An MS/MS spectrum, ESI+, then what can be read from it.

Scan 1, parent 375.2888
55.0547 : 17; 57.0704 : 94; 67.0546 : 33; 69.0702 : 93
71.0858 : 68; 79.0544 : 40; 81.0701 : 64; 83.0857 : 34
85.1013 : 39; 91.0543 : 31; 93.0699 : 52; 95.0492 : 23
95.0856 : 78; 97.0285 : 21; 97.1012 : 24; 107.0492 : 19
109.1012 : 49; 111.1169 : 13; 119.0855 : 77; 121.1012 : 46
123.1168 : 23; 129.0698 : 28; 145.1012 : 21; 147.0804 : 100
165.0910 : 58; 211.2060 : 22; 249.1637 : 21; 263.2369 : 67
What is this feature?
Best ion formula, uncertain: C24H39O3+. Eluted at 464 s.
Annotated peaks: 55.0547 = C4H7+; 57.0704 = C4H9+; 67.0546 = C5H7+; 69.0702 = C5H9+; 71.0858 = C5H11+; 79.0544 = C6H7+; 81.0701 = C6H9+; 83.0857 = C6H11+; 85.1013 = C6H13+; 91.0543 = C7H7+; 93.0699 = C7H9+; 95.0492 = C6H7O+; 95.0856 = C7H11+; 97.0285 = C5H5O2+; 97.1012 = C7H13+; 107.0492 = C7H7O+; 109.1012 = C8H13+; 111.1169 = C8H15+; 119.0855 = C9H11+; 129.0698 = C10H9+; 147.0804 = C10H11O+; 165.0910 = C10H13O2+; 211.2060 = C14H27O+ (C10H12O2 lost); 263.2369 = C18H31O+ (C6H8O2 lost)

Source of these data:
Source given for the study: environmental samples
Instrument: Q Exactive
Study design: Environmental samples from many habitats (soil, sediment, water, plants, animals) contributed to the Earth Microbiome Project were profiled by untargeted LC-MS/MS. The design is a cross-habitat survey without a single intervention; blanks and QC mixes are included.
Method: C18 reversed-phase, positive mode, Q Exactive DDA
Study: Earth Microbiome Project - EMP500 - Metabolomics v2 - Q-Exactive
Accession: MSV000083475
